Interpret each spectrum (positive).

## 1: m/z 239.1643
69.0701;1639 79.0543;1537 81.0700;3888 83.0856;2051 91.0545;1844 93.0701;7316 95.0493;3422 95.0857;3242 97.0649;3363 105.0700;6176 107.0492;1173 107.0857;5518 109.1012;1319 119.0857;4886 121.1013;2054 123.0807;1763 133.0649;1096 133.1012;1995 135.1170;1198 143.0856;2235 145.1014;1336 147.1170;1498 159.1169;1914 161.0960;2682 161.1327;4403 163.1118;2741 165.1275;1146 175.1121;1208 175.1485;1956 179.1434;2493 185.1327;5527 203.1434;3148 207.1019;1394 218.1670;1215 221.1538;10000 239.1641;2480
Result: Composition C14H23O3+; not identified further. Estimated probability 0.99. Elutes at 17.5 min.
Annotated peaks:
m/z 69.0701 C5H9+ loss of C9H14O3
m/z 79.0543 C6H7+ loss of C8H16O3
m/z 81.0700 C6H9+ loss of C8H14O3
m/z 83.0856 C6H11+ loss of C8H12O3
m/z 91.0545 C7H7+ loss of C7H16O3
m/z 93.0701 C7H9+ loss of C7H14O3
m/z 95.0493 C6H7O+ loss of C8H16O2
m/z 95.0857 C7H11+ loss of C7H12O3
m/z 97.0649 C6H9O+ loss of C8H14O2
m/z 105.0700 C8H9+ loss of C6H14O3
m/z 107.0492 C7H7O+ loss of C7H16O2
m/z 107.0857 C8H11+ loss of C6H12O3
m/z 109.1012 C8H13+ loss of C6H10O3
m/z 119.0857 C9H11+ loss of C5H12O3
m/z 123.0807 C8H11O+ loss of C6H12O2
m/z 133.1012 C10H13+ loss of C4H10O3
m/z 135.1170 C10H15+ loss of C4H8O3
m/z 143.0856 C11H11+ loss of C3H12O3
m/z 145.1014 C11H13+ loss of C3H10O3
m/z 147.1170 C11H15+ loss of C3H8O3
m/z 159.1169 C12H15+ loss of C2H8O3
m/z 161.0960 C11H13O+ loss of C3H10O2
m/z 161.1327 C12H17+ loss of C2H6O3
m/z 163.1118 C11H15O+ loss of C3H8O2
m/z 165.1275 C11H17O+ loss of C3H6O2
m/z 175.1121 C12H15O+ loss of C2H8O2
m/z 175.1485 C13H19+ loss of CH2O2 + H2O
m/z 179.1434 C12H19O+ loss of C2H4O2
m/z 185.1327 C14H17+ loss of 3 H2O
m/z 203.1434 C14H19O+ loss of 2 H2O
m/z 221.1538 C14H21O2+ loss of H2O
m/z 239.1641 C14H23O3+ precursor

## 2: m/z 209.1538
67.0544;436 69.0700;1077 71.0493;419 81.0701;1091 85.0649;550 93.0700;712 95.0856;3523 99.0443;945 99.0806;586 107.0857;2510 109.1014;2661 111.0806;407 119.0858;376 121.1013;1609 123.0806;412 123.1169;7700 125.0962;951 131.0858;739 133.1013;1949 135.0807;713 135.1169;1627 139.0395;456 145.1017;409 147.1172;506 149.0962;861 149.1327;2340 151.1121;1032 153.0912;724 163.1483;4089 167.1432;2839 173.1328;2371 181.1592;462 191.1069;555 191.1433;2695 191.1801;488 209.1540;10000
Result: Composition C13H21O2+; not identified further. Estimated probability 1.00. Elutes at 17.5 min.
Annotated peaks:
m/z 67.0544 C5H7+ loss of C8H14O2
m/z 69.0700 C5H9+ loss of C8H12O2
m/z 71.0493 C4H7O+ loss of C9H14O
m/z 81.0701 C6H9+ loss of C7H12O2
m/z 85.0649 C5H9O+ loss of C8H12O
m/z 93.0700 C7H9+ loss of C6H12O2
m/z 95.0856 C7H11+ loss of C6H10O2
m/z 99.0443 C5H7O2+ loss of C8H14
m/z 99.0806 C6H11O+ loss of C7H10O
m/z 107.0857 C8H11+ loss of C5H10O2
m/z 109.1014 C8H13+ loss of C5H8O2
m/z 111.0806 C7H11O+ loss of C6H10O
m/z 119.0858 C9H11+ loss of C4H10O2
m/z 123.0806 C8H11O+ loss of C5H10O
m/z 123.1169 C9H15+ loss of C4H6O2
m/z 125.0962 C8H13O+ loss of C5H8O
m/z 131.0858 C10H11+ loss of C3H10O2
m/z 133.1013 C10H13+ loss of C3H8O2
m/z 135.0807 C9H11O+ loss of C4H10O
m/z 135.1169 C10H15+ loss of C3H6O2
m/z 145.1017 C11H13+ loss of C2H8O2
m/z 147.1172 C11H15+ loss of C2H6O2
m/z 149.0962 C10H13O+ loss of C3H8O
m/z 149.1327 C11H17+ loss of C2H4O2
m/z 151.1121 C10H15O+ loss of C3H6O
m/z 153.0912 C9H13O2+ loss of C4H8
m/z 163.1483 C12H19+ loss of CH2O2
m/z 167.1432 C11H19O+ loss of C2H2O
m/z 173.1328 C13H17+ loss of 2 H2O
m/z 181.1592 C12H21O+ loss of CO
m/z 191.1433 C13H19O+ loss of H2O
m/z 209.1540 C13H21O2+ precursor

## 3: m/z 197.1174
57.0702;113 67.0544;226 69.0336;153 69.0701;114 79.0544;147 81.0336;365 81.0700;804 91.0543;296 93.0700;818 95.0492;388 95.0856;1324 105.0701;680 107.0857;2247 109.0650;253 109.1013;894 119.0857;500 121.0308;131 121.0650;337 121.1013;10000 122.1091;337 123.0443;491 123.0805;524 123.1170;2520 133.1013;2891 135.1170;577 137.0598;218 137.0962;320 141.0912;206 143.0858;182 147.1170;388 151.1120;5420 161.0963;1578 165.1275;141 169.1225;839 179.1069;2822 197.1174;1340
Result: Composition C11H17O3+; not identified further. May be an in-source fragment. Estimated probability 1.00. Elutes at 17.5 min.
Annotated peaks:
m/z 81.0700 C6H9+ loss of C5H8O3
m/z 93.0700 C7H9+ loss of C4H8O3
m/z 95.0856 C7H11+ loss of C4H6O3
m/z 105.0701 C8H9+ loss of C3H8O3
m/z 107.0857 C8H11+ loss of C3H6O3
m/z 109.1013 C8H13+ loss of C3H4O3
m/z 119.0857 C9H11+ loss of C2H6O3
m/z 123.0443 C7H7O2+ loss of C4H10O
m/z 123.0805 C8H11O+ loss of C3H6O2
m/z 123.1170 C9H15+ loss of C2H2O3
m/z 133.1013 C10H13+ loss of CH2O2 + H2O
m/z 135.1170 C10H15+ loss of CH2O3
m/z 151.1120 C10H15O+ loss of CH2O2
m/z 161.0963 C11H13O+ loss of 2 H2O
m/z 169.1225 C10H17O2+ loss of CO
m/z 179.1069 C11H15O2+ loss of H2O
m/z 197.1174 C11H17O3+ precursor

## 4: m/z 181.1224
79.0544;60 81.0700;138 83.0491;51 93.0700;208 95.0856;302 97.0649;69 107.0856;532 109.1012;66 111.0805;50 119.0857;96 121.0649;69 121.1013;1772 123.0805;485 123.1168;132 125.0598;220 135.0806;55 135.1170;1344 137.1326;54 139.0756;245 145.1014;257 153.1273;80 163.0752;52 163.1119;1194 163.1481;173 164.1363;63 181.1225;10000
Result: [M+H]+, C11H16O2, CC1(C)CCCC2(C)OC(=O)C=C12, Dihydroactinidiolide [level 2]. (Organoheterocyclic compounds > Benzofurans). Elutes at 17.7 min.
Annotated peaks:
m/z 79.0544 C6H7+ loss of C5H10O2
m/z 81.0700 C6H9+ loss of C5H8O2
m/z 93.0700 C7H9+ loss of C4H8O2
m/z 95.0856 C7H11+ loss of C4H6O2
m/z 97.0649 C6H9O+ loss of C5H8O
m/z 107.0856 C8H11+ loss of C3H6O2
m/z 109.1012 C8H13+ loss of C3H4O2
m/z 119.0857 C9H11+ loss of C2H6O2
m/z 121.0649 C8H9O+ loss of C3H8O
m/z 123.0805 C8H11O+ loss of C3H6O
m/z 125.0598 C7H9O2+ loss of C4H8
m/z 135.1170 C10H15+ loss of CH2O2
m/z 137.1326 C10H17+ loss of CO2
m/z 139.0756 C8H11O2+ loss of C3H6
m/z 145.1014 C11H13+ loss of 2 H2O
m/z 153.1273 C10H17O+ loss of CO
m/z 163.1119 C11H15O+ loss of H2O
m/z 181.1225 C11H17O2+ precursor

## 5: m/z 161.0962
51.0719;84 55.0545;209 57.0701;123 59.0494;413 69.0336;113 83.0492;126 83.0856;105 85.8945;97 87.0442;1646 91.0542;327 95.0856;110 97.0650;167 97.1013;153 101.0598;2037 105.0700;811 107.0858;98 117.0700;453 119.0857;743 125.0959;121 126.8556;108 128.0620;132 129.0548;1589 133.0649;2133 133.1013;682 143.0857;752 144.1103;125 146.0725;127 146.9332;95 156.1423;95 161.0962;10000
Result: Composition C11H13O+; not identified further. Estimated probability 0.94. Elutes at 17.7 min.
Annotated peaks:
m/z 55.0545 C4H7+ loss of C7H6O
m/z 57.0701 C4H9+ loss of C7H4O
m/z 59.0494 C3H7O+ loss of C8H6
m/z 69.0336 C4H5O+ loss of C7H8
m/z 83.0492 C5H7O+ loss of C6H6
m/z 91.0542 C7H7+ loss of C4H6O
m/z 95.0856 C7H11+ loss of C4H2O
m/z 97.0650 C6H9O+ loss of C5H4
m/z 105.0700 C8H9+ loss of C3H4O
m/z 107.0858 C8H11+ loss of C3H2O
m/z 117.0700 C9H9+ loss of C2H4O
m/z 119.0857 C9H11+ loss of C2H2O
m/z 133.0649 C9H9O+ loss of C2H4
m/z 133.1013 C10H13+ loss of CO
m/z 143.0857 C11H11+ loss of H2O
m/z 161.0962 C11H13O+ precursor

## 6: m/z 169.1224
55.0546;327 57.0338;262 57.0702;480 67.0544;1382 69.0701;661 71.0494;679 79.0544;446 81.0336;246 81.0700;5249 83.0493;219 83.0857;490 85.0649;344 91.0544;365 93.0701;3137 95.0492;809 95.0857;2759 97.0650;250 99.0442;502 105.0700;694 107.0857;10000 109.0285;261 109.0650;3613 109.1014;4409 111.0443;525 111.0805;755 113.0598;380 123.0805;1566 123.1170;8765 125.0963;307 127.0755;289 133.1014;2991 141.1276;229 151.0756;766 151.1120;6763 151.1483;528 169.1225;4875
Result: Composition C10H17O2+; not identified further. Estimated probability 1.00. Elutes at 17.7 min.
Annotated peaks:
m/z 57.0702 C4H9+ loss of C6H8O2
m/z 67.0544 C5H7+ loss of C5H10O2
m/z 69.0701 C5H9+ loss of C5H8O2
m/z 71.0494 C4H7O+ loss of C6H10O
m/z 79.0544 C6H7+ loss of C4H10O2
m/z 81.0700 C6H9+ loss of C4H8O2
m/z 83.0857 C6H11+ loss of C4H6O2
m/z 93.0701 C7H9+ loss of C3H8O2
m/z 95.0492 C6H7O+ loss of C4H10O
m/z 95.0857 C7H11+ loss of C3H6O2
m/z 99.0442 C5H7O2+ loss of C5H10
m/z 105.0700 C8H9+ loss of C2H8O2
m/z 107.0857 C8H11+ loss of C2H6O2
m/z 109.0650 C7H9O+ loss of C3H8O
m/z 109.1014 C8H13+ loss of C2H4O2
m/z 111.0443 C6H7O2+ loss of C4H10
m/z 111.0805 C7H11O+ loss of C3H6O
m/z 123.0805 C8H11O+ loss of C2H6O
m/z 123.1170 C9H15+ loss of CH2O2
m/z 133.1014 C10H13+ loss of 2 H2O
m/z 151.1120 C10H15O+ loss of H2O
m/z 169.1225 C10H17O2+ precursor

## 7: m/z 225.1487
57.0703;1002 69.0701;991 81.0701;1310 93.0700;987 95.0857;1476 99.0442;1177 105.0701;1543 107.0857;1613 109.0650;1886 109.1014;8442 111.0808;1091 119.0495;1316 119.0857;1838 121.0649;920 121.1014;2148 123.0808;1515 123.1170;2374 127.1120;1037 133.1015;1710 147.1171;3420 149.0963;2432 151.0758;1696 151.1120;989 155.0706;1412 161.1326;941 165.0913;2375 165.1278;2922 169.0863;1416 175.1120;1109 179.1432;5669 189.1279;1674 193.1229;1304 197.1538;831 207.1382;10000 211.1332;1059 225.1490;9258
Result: Likely formula C13H20O3 ([M+H]+, ion C13H21O3+). Estimated probability 0.85. Elutes at 17.5 min.
Annotated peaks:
m/z 57.0703 C4H9+ loss of C9H12O3
m/z 69.0701 C5H9+ loss of C8H12O3
m/z 81.0701 C6H9+ loss of C7H12O3
m/z 93.0700 C7H9+ loss of C6H12O3
m/z 95.0857 C7H11+ loss of C6H10O3
m/z 99.0442 C5H7O2+ loss of C8H14O
m/z 105.0701 C8H9+ loss of C5H12O3
m/z 107.0857 C8H11+ loss of C5H10O3
m/z 109.0650 C7H9O+ loss of C6H12O2
m/z 109.1014 C8H13+ loss of C5H8O3
m/z 111.0808 C7H11O+ loss of C6H10O2
m/z 119.0495 C8H7O+ loss of C5H14O2
m/z 119.0857 C9H11+ loss of C4H10O3
m/z 121.0649 C8H9O+ loss of C5H12O2
m/z 123.0808 C8H11O+ loss of C5H10O2
m/z 123.1170 C9H15+ loss of C4H6O3
m/z 127.1120 C8H15O+ loss of C5H6O2
m/z 133.1015 C10H13+ loss of C3H8O3
m/z 147.1171 C11H15+ loss of C2H6O3
m/z 149.0963 C10H13O+ loss of C3H8O2
m/z 151.0758 C9H11O2+ loss of C4H10O
m/z 151.1120 C10H15O+ loss of C3H6O2
m/z 155.0706 C8H11O3+ loss of C5H10
m/z 161.1326 C12H17+ loss of CH2O2 + H2O
m/z 165.0913 C10H13O2+ loss of C3H8O
m/z 165.1278 C11H17O+ loss of C2H4O2
m/z 169.0863 C9H13O3+ loss of C4H8
m/z 175.1120 C12H15O+ loss of CH6O2
m/z 179.1432 C12H19O+ loss of CH2O2
m/z 189.1279 C13H17O+ loss of 2 H2O
m/z 193.1229 C12H17O2+ loss of CH4O
m/z 197.1538 C12H21O2+ loss of CO
m/z 207.1382 C13H19O2+ loss of H2O
m/z 211.1332 C12H19O3+ loss of CH2
m/z 225.1490 C13H21O3+ precursor

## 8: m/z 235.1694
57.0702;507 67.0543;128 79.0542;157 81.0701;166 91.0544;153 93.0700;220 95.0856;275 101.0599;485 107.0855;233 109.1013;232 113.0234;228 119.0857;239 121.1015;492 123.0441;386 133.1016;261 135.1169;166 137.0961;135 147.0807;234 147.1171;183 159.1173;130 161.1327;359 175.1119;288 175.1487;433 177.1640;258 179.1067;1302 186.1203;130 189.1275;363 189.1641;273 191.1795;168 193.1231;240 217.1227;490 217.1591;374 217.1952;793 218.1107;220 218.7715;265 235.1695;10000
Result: Likely formula C15H22O2 ([M+H]+, ion C15H23O2+). Estimated probability 1.00. Elutes at 17.5 min.
Possible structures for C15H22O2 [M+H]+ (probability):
3,5-Ditert-butyl-4-hydroxybenzaldehyde, CC(C)(C)c1cc(C=O)cc(C(C)(C)C)c1O, p=0.27
3,5-Di-tert-butylsalicylaldehyde, CC(C)(C)c1cc(C=O)c(O)c(C(C)(C)C)c1, p=0.06
3,5-Di-tert-butylbenzoic acid, CC(C)(C)c1cc(C(=O)O)cc(C(C)(C)C)c1, p=0.05
something else, p=0.62
Annotated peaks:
m/z 57.0702 C4H9+ loss of C11H14O2
m/z 67.0543 C5H7+ loss of C10H16O2
m/z 79.0542 C6H7+ loss of C9H16O2
m/z 81.0701 C6H9+ loss of C9H14O2
m/z 91.0544 C7H7+ loss of C8H16O2
m/z 93.0700 C7H9+ loss of C8H14O2
m/z 95.0856 C7H11+ loss of C8H12O2
m/z 101.0599 C5H9O2+ loss of C10H14
m/z 107.0855 C8H11+ loss of C7H12O2
m/z 109.1013 C8H13+ loss of C7H10O2
m/z 119.0857 C9H11+ loss of C6H12O2
m/z 123.0441 C7H7O2+ loss of C8H16
m/z 133.1016 C10H13+ loss of C5H10O2
m/z 135.1169 C10H15+ loss of C5H8O2
m/z 137.0961 C9H13O+ loss of C6H10O
m/z 147.0807 C10H11O+ loss of C5H12O
m/z 147.1171 C11H15+ loss of C4H8O2
m/z 159.1173 C12H15+ loss of C3H8O2
m/z 161.1327 C12H17+ loss of C3H6O2
m/z 175.1119 C12H15O+ loss of C3H8O
m/z 175.1487 C13H19+ loss of C2H4O2
m/z 177.1640 C13H21+ loss of C2H2O2
m/z 179.1067 C11H15O2+ loss of C4H8
m/z 189.1275 C13H17O+ loss of C2H6O
m/z 189.1641 C14H21+ loss of CH2O2
m/z 191.1795 C14H23+ loss of CO2
m/z 193.1231 C12H17O2+ loss of C3H6
m/z 217.1591 C15H21O+ loss of H2O
m/z 235.1695 C15H23O2+ precursor

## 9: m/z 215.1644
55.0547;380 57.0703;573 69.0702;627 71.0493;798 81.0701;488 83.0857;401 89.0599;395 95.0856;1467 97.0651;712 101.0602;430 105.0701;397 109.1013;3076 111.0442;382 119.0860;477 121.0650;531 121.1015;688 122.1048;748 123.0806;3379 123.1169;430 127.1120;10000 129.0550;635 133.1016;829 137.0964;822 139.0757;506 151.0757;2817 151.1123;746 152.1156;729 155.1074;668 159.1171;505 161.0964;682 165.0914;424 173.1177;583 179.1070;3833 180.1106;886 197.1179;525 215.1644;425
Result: Likely formula C12H22O3 ([M+H]+, ion C12H23O3+). Estimated probability 0.96. Elutes at 17.4 min.
Annotated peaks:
m/z 57.0703 C4H9+ loss of C8H14O3
m/z 69.0702 C5H9+ loss of C7H14O3
m/z 71.0493 C4H7O+ loss of C8H16O2
m/z 81.0701 C6H9+ loss of C6H14O3
m/z 83.0857 C6H11+ loss of C6H12O3
m/z 95.0856 C7H11+ loss of C5H12O3
m/z 97.0651 C6H9O+ loss of C6H14O2
m/z 101.0602 C5H9O2+ loss of C7H14O
m/z 109.1013 C8H13+ loss of C4H10O3
m/z 119.0860 C9H11+ loss of C3H12O3
m/z 123.1169 C9H15+ loss of C3H8O3
m/z 127.1120 C8H15O+ loss of C4H8O2
m/z 129.0550 C6H9O3+ loss of C6H14
m/z 133.1016 C10H13+ loss of C2H10O3
m/z 137.0964 C9H13O+ loss of C3H10O2
m/z 151.1123 C10H15O+ loss of C2H8O2
m/z 155.1074 C9H15O2+ loss of C3H8O
m/z 173.1177 C9H17O3+ loss of C3H6
m/z 215.1644 C12H23O3+ precursor

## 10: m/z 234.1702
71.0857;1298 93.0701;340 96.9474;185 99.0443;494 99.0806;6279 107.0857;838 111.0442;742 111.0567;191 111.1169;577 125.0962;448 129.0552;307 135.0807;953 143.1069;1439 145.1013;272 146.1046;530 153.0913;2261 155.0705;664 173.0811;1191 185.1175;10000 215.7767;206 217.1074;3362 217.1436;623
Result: Likely formula C11H20O4 ([M+NH4]+, ion C11H24NO4+). Estimated probability 0.96. Elutes at 17.6 min.
Annotated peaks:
m/z 71.0857 C5H11+ loss of C6H13NO4
m/z 99.0443 C5H7O2+ loss of C6H17NO2
m/z 99.0806 C6H11O+ loss of C5H13NO3
m/z 107.0857 C8H11+ loss of C3H13NO4
m/z 111.0442 C6H7O2+ loss of C5H17NO2
m/z 111.1169 C8H15+ loss of C3H9NO4
m/z 125.0962 C8H13O+ loss of C3H11NO3
m/z 135.0807 C9H11O+ loss of C2H13NO3
m/z 143.1069 C8H15O2+ loss of C3H9NO2
m/z 153.0913 C9H13O2+ loss of C2H11NO2
m/z 185.1175 C10H17O3+ loss of CH7NO
m/z 217.1436 C11H21O4+ loss of NH3

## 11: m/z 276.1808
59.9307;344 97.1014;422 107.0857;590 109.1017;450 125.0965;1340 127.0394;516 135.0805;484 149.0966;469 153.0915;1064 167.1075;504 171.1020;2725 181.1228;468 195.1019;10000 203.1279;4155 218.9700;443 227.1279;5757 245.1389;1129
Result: Likely formula C13H22O5 ([M+NH4]+, ion C13H26NO5+). Class: Keto acids and derivatives. Estimated probability 0.99. Elutes at 17.6 min.
Possible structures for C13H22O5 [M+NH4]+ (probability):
dimethyl 3-oxoundecanedioate, COC(=O)CCCCCCCC(=O)CC(=O)OC, p=0.43
something else, p=0.57
Annotated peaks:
m/z 97.1014 C7H13+ loss of C6H13NO5
m/z 107.0857 C8H11+ loss of C5H15NO5
m/z 109.1017 C8H13+ loss of C5H13NO5
m/z 125.0965 C8H13O+ loss of C5H13NO4
m/z 127.0394 C6H7O3+ loss of C7H19NO2
m/z 135.0805 C9H11O+ loss of C4H15NO4
m/z 149.0966 C10H13O+ loss of C3H13NO4
m/z 167.1075 C10H15O2+ loss of C3H11NO3
m/z 171.1020 C9H15O3+ loss of C4H11NO2
m/z 181.1228 C11H17O2+ loss of C2H9NO3
m/z 195.1019 C11H15O3+ loss of C2H11NO2
m/z 203.1279 C10H19O4+ loss of C3H7NO
m/z 227.1279 C12H19O4+ loss of CH7NO
m/z 245.1389 C12H21O5+ loss of CH5N

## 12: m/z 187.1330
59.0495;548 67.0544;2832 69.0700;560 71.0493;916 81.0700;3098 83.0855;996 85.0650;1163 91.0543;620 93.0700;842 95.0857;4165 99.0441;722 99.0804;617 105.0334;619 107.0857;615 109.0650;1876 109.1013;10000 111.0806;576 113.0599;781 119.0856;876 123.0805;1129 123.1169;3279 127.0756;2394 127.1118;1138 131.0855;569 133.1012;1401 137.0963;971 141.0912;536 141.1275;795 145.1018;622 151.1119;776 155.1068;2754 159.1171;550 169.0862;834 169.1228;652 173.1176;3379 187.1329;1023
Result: Composition C10H19O3+; not identified further. Estimated probability 1.00. Elutes at 17.5 min.
Annotated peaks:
m/z 59.0495 C3H7O+ loss of C7H12O2
m/z 67.0544 C5H7+ loss of C5H12O3
m/z 69.0700 C5H9+ loss of C5H10O3
m/z 71.0493 C4H7O+ loss of C6H12O2
m/z 81.0700 C6H9+ loss of C4H10O3
m/z 83.0855 C6H11+ loss of C4H8O3
m/z 85.0650 C5H9O+ loss of C5H10O2
m/z 91.0543 C7H7+ loss of C3H12O3
m/z 93.0700 C7H9+ loss of C3H10O3
m/z 95.0857 C7H11+ loss of C3H8O3
m/z 99.0441 C5H7O2+ loss of C5H12O
m/z 99.0804 C6H11O+ loss of C4H8O2
m/z 107.0857 C8H11+ loss of C2H8O3
m/z 109.0650 C7H9O+ loss of C3H10O2
m/z 109.1013 C8H13+ loss of C2H6O3
m/z 111.0806 C7H11O+ loss of C3H8O2
m/z 113.0599 C6H9O2+ loss of C4H10O
m/z 119.0856 C9H11+ loss of CH8O3
m/z 123.0805 C8H11O+ loss of C2H8O2
m/z 123.1169 C9H15+ loss of CH2O2 + H2O
m/z 127.0756 C7H11O2+ loss of C3H8O
m/z 127.1118 C8H15O+ loss of C2H4O2
m/z 133.1012 C10H13+ loss of 3 H2O
m/z 137.0963 C9H13O+ loss of CH6O2
m/z 141.0912 C8H13O2+ loss of C2H6O
m/z 141.1275 C9H17O+ loss of CH2O2
m/z 151.1119 C10H15O+ loss of 2 H2O
m/z 155.1068 C9H15O2+ loss of CH4O
m/z 169.1228 C10H17O2+ loss of H2O
m/z 173.1176 C9H17O3+ loss of CH2
m/z 187.1329 C10H19O3+ precursor

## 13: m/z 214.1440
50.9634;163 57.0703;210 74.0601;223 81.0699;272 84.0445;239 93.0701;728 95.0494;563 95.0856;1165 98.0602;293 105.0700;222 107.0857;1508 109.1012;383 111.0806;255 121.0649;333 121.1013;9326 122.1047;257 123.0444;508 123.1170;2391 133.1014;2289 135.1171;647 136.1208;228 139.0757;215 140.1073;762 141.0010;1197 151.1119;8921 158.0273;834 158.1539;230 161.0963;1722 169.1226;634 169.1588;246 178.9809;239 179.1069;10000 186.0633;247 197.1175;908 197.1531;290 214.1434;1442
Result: Composition C11H20NO3+; not identified further. Estimated probability 1.00. Elutes at 17.4 min.
Annotated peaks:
m/z 93.0701 C7H9+ loss of C4H11NO3
m/z 95.0494 C6H7O+ loss of C5H13NO2
m/z 95.0856 C7H11+ loss of C4H9NO3
m/z 107.0857 C8H11+ loss of C3H9NO3
m/z 123.1170 C9H15+ loss of C2H5NO3
m/z 133.1014 C10H13+ loss of CH7NO3
m/z 135.1171 C10H15+ loss of CH5NO3
m/z 151.1119 C10H15O+ loss of CH5NO2
m/z 161.0963 C11H13O+ loss of 2 H2O + NH3
m/z 169.1226 C10H17O2+ loss of CH3NO
m/z 179.1069 C11H15O2+ loss of H2O + NH3
m/z 197.1175 C11H17O3+ loss of NH3
m/z 214.1434 C11H20NO3+ precursor

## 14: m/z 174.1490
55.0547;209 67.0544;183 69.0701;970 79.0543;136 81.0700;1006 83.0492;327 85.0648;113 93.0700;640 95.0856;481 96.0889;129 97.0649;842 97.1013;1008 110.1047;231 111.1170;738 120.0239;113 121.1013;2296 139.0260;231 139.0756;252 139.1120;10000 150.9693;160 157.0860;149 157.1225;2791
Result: Likely formula C9H16O2 ([M+NH4]+, ion C9H20NO2+). Class: Lactones. Estimated probability 0.98. Elutes at 17.4 min.
Possible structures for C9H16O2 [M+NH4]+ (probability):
-Nonanolactone, CCCCCC1CCC(=O)O1, p=0.18
3-Methyl-4-octanolide, CCCCC1OC(=O)CC1C, p=0.11
6-methyl-6-propyloxan-2-one, CCCC1(C)CCCC(=O)O1, p=0.07
6,6-diethyloxan-2-one, CCC1(CC)CCCC(=O)O1, p=0.06
4-methyl-4-pentyloxetan-2-one, CCCCCC1(C)CC(=O)O1, p=0.04
something else, p=0.54
Annotated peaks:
m/z 69.0701 C5H9+ loss of C4H11NO2
m/z 81.0700 C6H9+ loss of C3H11NO2
m/z 93.0700 C7H9+ loss of C2H11NO2
m/z 95.0856 C7H11+ loss of C2H9NO2
m/z 97.0649 C6H9O+ loss of C3H11NO
m/z 97.1013 C7H13+ loss of C2H7NO2
m/z 111.1170 C8H15+ loss of CH5NO2
m/z 139.1120 C9H15O+ loss of H2O + NH3
m/z 157.1225 C9H17O2+ loss of NH3

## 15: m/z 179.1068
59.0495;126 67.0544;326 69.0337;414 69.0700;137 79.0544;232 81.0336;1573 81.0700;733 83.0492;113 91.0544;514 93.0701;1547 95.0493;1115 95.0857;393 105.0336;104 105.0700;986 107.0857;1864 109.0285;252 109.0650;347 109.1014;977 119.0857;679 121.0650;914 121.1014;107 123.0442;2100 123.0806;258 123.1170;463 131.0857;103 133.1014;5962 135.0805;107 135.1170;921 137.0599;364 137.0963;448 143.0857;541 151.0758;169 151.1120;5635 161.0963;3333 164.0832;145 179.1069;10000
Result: Composition C11H15O2+; not identified further. Estimated probability 1.00. Co-elutes with scan 9, which gives this ion as a fragment: possibly formed in the source. Elutes at 17.5 min.
Annotated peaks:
m/z 67.0544 C5H7+ loss of C6H8O2
m/z 69.0337 C4H5O+ loss of C7H10O
m/z 81.0336 C5H5O+ loss of C6H10O
m/z 81.0700 C6H9+ loss of C5H6O2
m/z 91.0544 C7H7+ loss of C4H8O2
m/z 93.0701 C7H9+ loss of C4H6O2
m/z 95.0493 C6H7O+ loss of C5H8O
m/z 95.0857 C7H11+ loss of C4H4O2
m/z 105.0700 C8H9+ loss of C3H6O2
m/z 107.0857 C8H11+ loss of C3H4O2
m/z 109.0285 C6H5O2+ loss of C5H10
m/z 109.0650 C7H9O+ loss of C4H6O
m/z 109.1014 C8H13+ loss of C3H2O2
m/z 119.0857 C9H11+ loss of C2H4O2
m/z 121.0650 C8H9O+ loss of C3H6O
m/z 123.0442 C7H7O2+ loss of C4H8
m/z 123.0806 C8H11O+ loss of C3H4O
m/z 123.1170 C9H15+ loss of C2O2
m/z 133.1014 C10H13+ loss of CH2O2
m/z 135.1170 C10H15+ loss of CO2
m/z 137.0599 C8H9O2+ loss of C3H6
m/z 137.0963 C9H13O+ loss of C2H2O
m/z 143.0857 C11H11+ loss of 2 H2O
m/z 151.1120 C10H15O+ loss of CO
m/z 161.0963 C11H13O+ loss of H2O
m/z 179.1069 C11H15O2+ precursor

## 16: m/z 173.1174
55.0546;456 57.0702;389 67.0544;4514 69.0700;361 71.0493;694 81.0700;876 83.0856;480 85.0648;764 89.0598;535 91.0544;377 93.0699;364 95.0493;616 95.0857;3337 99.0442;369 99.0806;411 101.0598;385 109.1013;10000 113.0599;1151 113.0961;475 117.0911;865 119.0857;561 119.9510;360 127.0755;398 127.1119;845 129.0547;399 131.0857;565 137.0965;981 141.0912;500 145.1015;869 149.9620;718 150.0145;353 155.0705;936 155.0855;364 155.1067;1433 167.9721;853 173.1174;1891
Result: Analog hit: FA 9:2 | [M+H]+ | delta +18.0106 | +H2O. 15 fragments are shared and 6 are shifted. That gives C9H17O3+. The scaffold is a hypothesis. Co-elutes with scan 12, which gives this ion as a fragment: possibly formed in the source. Elutes at 17.5 min.
Annotated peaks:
m/z 55.0546 C4H7+ loss of C5H10O3
m/z 57.0702 C4H9+ loss of C5H8O3
m/z 67.0544 C5H7+ loss of C4H10O3
m/z 69.0700 C5H9+ loss of C4H8O3
m/z 71.0493 C4H7O+ loss of C5H10O2
m/z 81.0700 C6H9+ loss of C3H8O3
m/z 83.0856 C6H11+ loss of C3H6O3
m/z 85.0648 C5H9O+ loss of C4H8O2
m/z 89.0598 C4H9O2+ loss of C5H8O
m/z 91.0544 C7H7+ loss of C2H10O3
m/z 93.0699 C7H9+ loss of C2H8O3
m/z 95.0493 C6H7O+ loss of C3H10O2
m/z 95.0857 C7H11+ loss of C2H6O3
m/z 99.0442 C5H7O2+ loss of C4H10O
m/z 99.0806 C6H11O+ loss of C3H6O2
m/z 109.1013 C8H13+ loss of CH2O2 + H2O
m/z 113.0599 C6H9O2+ loss of C3H8O
m/z 113.0961 C7H13O+ loss of C2H4O2
m/z 117.0911 C6H13O2+ loss of C3H4O
m/z 119.0857 C9H11+ loss of 3 H2O
m/z 127.0755 C7H11O2+ loss of C2H6O
m/z 127.1119 C8H15O+ loss of CH2O2
m/z 137.0965 C9H13O+ loss of 2 H2O
m/z 155.1067 C9H15O2+ loss of H2O
m/z 173.1174 C9H17O3+ precursor

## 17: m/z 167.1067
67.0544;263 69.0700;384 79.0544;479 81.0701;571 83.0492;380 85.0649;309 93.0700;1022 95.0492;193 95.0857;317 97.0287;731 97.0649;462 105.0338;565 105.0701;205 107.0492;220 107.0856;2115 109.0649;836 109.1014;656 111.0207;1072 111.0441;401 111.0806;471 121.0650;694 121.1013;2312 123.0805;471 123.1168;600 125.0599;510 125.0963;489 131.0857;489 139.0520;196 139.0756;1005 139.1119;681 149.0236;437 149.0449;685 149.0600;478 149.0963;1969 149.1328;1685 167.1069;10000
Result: Likely formula C10H14O2 ([M+H]+, ion C10H15O2+). Estimated probability 0.75. Elutes at 17.7 min.
Annotated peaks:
m/z 67.0544 C5H7+ loss of C5H8O2
m/z 69.0700 C5H9+ loss of C5H6O2
m/z 79.0544 C6H7+ loss of C4H8O2
m/z 81.0701 C6H9+ loss of C4H6O2
m/z 83.0492 C5H7O+ loss of C5H8O
m/z 85.0649 C5H9O+ loss of C5H6O
m/z 93.0700 C7H9+ loss of C3H6O2
m/z 95.0492 C6H7O+ loss of C4H8O
m/z 95.0857 C7H11+ loss of C3H4O2
m/z 97.0287 C5H5O2+ loss of C5H10
m/z 97.0649 C6H9O+ loss of C4H6O
m/z 105.0338 C7H5O+ loss of C3H10O
m/z 105.0701 C8H9+ loss of C2H6O2
m/z 107.0492 C7H7O+ loss of C3H8O
m/z 107.0856 C8H11+ loss of C2H4O2
m/z 109.0649 C7H9O+ loss of C3H6O
m/z 109.1014 C8H13+ loss of C2H2O2
m/z 111.0441 C6H7O2+ loss of C4H8
m/z 111.0806 C7H11O+ loss of C3H4O
m/z 121.0650 C8H9O+ loss of C2H6O
m/z 123.0805 C8H11O+ loss of C2H4O
m/z 123.1168 C9H15+ loss of CO2
m/z 125.0599 C7H9O2+ loss of C3H6
m/z 125.0963 C8H13O+ loss of C2H2O
m/z 131.0857 C10H11+ loss of 2 H2O
m/z 139.0756 C8H11O2+ loss of C2H4
m/z 139.1119 C9H15O+ loss of CO
m/z 149.0963 C10H13O+ loss of H2O
m/z 167.1069 C10H15O2+ precursor

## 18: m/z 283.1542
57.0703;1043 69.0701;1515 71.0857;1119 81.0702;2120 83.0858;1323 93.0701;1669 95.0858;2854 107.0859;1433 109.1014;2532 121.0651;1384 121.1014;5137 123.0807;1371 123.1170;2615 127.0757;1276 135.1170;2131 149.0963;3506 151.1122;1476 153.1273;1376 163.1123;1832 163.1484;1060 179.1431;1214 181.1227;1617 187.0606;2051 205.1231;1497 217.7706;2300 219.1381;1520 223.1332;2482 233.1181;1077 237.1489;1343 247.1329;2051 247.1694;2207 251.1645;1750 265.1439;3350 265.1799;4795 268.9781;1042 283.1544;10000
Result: Likely formula C15H22O5 ([M+H]+, ion C15H23O5+). Estimated probability 1.00. Elutes at 17.6 min.
Possible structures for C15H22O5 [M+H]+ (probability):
artemisinin, CC1CCC2C(C)C(=O)OC3OC4(C)CCC1C32OO4, p=0.30
CC1CCC2C(C)(C=O)OC3OC4(C)CCC1C32OO4, p=0.19
CC1CCC2CC(=O)OC3(C)OC4(C)CCC1C23OO4, p=0.07
CC1CCC2C(C)C(=O)OC3OC4(C)OC4CC1C32O, p=0.05
3,4-dimethyl-5-carboxyethyl-2-furanhexanoic acid, Cc1c(CCCCCC(=O)O)oc(CCC(=O)O)c1C, p=0.03
something else, p=0.36
Annotated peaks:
m/z 57.0703 C4H9+
m/z 69.0701 C5H9+
m/z 71.0857 C5H11+
m/z 81.0702 C6H9+
m/z 83.0858 C6H11+
m/z 93.0701 C7H9+ loss of C8H14O5
m/z 95.0858 C7H11+ loss of C8H12O5
m/z 107.0859 C8H11+ loss of C7H12O5
m/z 109.1014 C8H13+ loss of C7H10O5
m/z 121.0651 C8H9O+ loss of C7H14O4
m/z 123.0807 C8H11O+ loss of C7H12O4
m/z 123.1170 C9H15+ loss of C6H8O5
m/z 127.0757 C7H11O2+ loss of C8H12O3
m/z 135.1170 C10H15+ loss of C5H8O5
m/z 149.0963 C10H13O+ loss of C5H10O4
m/z 151.1122 C10H15O+ loss of C5H8O4
m/z 153.1273 C10H17O+ loss of C5H6O4
m/z 163.1123 C11H15O+ loss of C4H8O4
m/z 163.1484 C12H19+ loss of C3H4O5
m/z 179.1431 C12H19O+ loss of C3H4O4
m/z 181.1227 C11H17O2+ loss of C4H6O3
m/z 187.0606 C8H11O5+ loss of C7H12
m/z 205.1231 C13H17O2+ loss of C2H6O3
m/z 219.1381 C14H19O2+ loss of CH2O2 + H2O
m/z 223.1332 C13H19O3+ loss of C2H4O2
m/z 233.1181 C14H17O3+ loss of CH6O2
m/z 237.1489 C14H21O3+ loss of CH2O2
m/z 247.1329 C15H19O3+ loss of 2 H2O
m/z 265.1439 C15H21O4+ loss of H2O
m/z 283.1544 C15H23O5+ precursor

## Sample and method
Source given for the study: environmental samples
Preparation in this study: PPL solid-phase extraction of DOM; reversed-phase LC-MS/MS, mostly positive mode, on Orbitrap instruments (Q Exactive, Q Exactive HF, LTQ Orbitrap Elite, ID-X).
Sample metadata: extract: PPL solid-phase extraction; method: laboratory 24; material: algae extract
Project: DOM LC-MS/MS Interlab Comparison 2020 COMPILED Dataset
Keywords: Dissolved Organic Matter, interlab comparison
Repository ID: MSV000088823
